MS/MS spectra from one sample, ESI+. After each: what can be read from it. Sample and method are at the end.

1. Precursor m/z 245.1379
strong (>30%): 97.101 [C7H13+] 125.096 [C8H13O+] 189.112 [C9H17O4+ loss of C3H4O] 245.139 [precursor]
medium (5-30%): 171.102 [C9H15O3+ loss of C3H6O2] 107.086 [C8H11+] 83.086 [C6H11+] 57.034 [C3H5O+] 55.055 [C4H7+] 67.055 [C5H7+]
Result: Ion formula C12H21O5+; adduct and structure open. Retention 3.1 min.

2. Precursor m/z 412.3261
strong (>30%): 89.060 [C4H9O2+] 133.086 [C6H13O3+]
medium (5-30%): 71.086 [C5H11+] 283.175 [C12H27O7+] 177.112 [C8H17O4+] 57.070 [C4H9+] 395.301 [C20H43O7+ loss of NH3]
weak (<5%): 113.133
Result: C20H46NO7+; most likely C20H42O7 as [M+NH4]+. No structure assigned. Likely class: Organooxygen compounds. Retention 5.5 min.
Candidates for C20H42O7 [M+NH4]+, with the chance of each: 0.47 CCCCCCCCOCCOCCOCCOCCOCCOCCO | 0.04 CCCCC(CC)COCCOCCOCCOCCOCCOCCO | 0.49 none of these

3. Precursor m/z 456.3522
strong (>30%): 89.060 [C4H9O2+] 133.086 [C6H13O3+]
medium (5-30%): 71.086 [C5H11+] 327.200 57.070 [C4H9+] 177.112 [C8H17O4+]
weak (<5%): 439.324 203.108 431.124 241.136
Result: C22H50NO8+; most likely C22H46O8 as [M+NH4]+. No structure assigned. Likely class: Organooxygen compounds. Retention 5.5 min.
Candidates for C22H46O8 [M+NH4]+, with the chance of each: 0.47 CCCCCCCCOCCOCCOCCOCCOCCOCCOCCO | 0.09 CCCCC(CC)COCCOCCOCCOCCOCCOCCOCCO | 0.44 none of these

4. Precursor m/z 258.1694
strong (>30%): 240.159 [C13H22NO3+ loss of H2O] 88.076 [C4H10NO+]
medium (5-30%): 212.165 [C12H22NO2+ loss of CH2O2] 153.091 [C9H13O2+] 86.060 [C4H8NO+] 258.170 [precursor] 107.086 [C8H11+] 125.096 [C8H13O+]
weak (<5%): 135.080 119.991
Result: C13H24NO4+; most likely C13H23NO4 as [M+H]+. No structure assigned. Retention 3.3 min.
Candidates for C13H23NO4 [M+H]+, with the chance of each: 0.20 O=C(O)CCCCCCCC(=O)N1CCOCC1 (in silico) | 0.80 none of these

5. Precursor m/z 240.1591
strong (>30%): 88.076 [C4H10NO+] 240.159 [precursor]
medium (5-30%): 212.164 [C12H22NO2+ loss of CO] 86.060 [C4H8NO+] 107.085 [C8H11+] 125.096 [C8H13O+] 114.055 [C5H8NO2+] 135.081 [C9H11O+] 181.047 153.091 [C9H13O2+ loss of C4H9NO]
Result: Ion formula C13H22NO3+; adduct and structure open. Retention 3.3 min.

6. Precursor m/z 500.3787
strong (>30%): 89.060 [C4H9O2+] 133.086 [C6H13O3+]
medium (5-30%): 71.086 [C5H11+] 177.113 [C8H17O4+] 57.070 [C4H9+]
Result: C24H54NO9+; most likely C24H50O9 as [M+NH4]+. No structure assigned. Likely class: Organooxygen compounds. Retention 5.5 min.
Candidates for C24H50O9 [M+NH4]+, with the chance of each: 0.30 CCCCCCCCOCCOCCOCCOCCOCCOCCOCCOCCO | 0.03 CCCCC(CC)COCCOCCOCCOCCOCCOCCOCCOCCO | 0.67 none of these

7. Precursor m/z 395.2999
strong (>30%): 89.060 [C4H9O2+] 71.086 [C5H11+] 133.086 [C6H13O3+]
medium (5-30%): 57.070 [C4H9+] 202.012 78.983 210.168 177.111 177.907
weak (<5%): 134.982
Result: C20H43O7+; most likely C20H42O7 as [M+H]+. No structure assigned. Likely class: Organooxygen compounds. Retention 5.5 min.
Candidates for C20H42O7 [M+H]+, with the chance of each: 0.46 CCCCCCCCOCCOCCOCCOCCOCCOCCO | 0.54 none of these

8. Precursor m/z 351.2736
strong (>30%): 89.060 [C4H9O2+] 133.086 [C6H13O3+]
medium (5-30%): 71.086 [C5H11+] 239.149 [C10H23O6+] 57.070 [C4H9+]
weak (<5%): 177.112 [C8H17O4+] 151.096 149.989
Result: C18H39O6+; most likely C18H38O6 as [M+H]+. No structure assigned. Likely class: Organooxygen compounds. Retention 5.5 min.
Candidates for C18H38O6 [M+H]+, with the chance of each: 0.50 3,6,9,12,15-Pentaoxatricosan-1-ol, CCCCCCCCOCCOCCOCCOCCOCCO | 0.04 CCCCCC(CC)OCCOCCOCCOCCOCCO | 0.46 none of these

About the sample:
Acquired on: Q Exactive
This injection: run type: blank
Dataset: ONR Primary - Rat - fecal
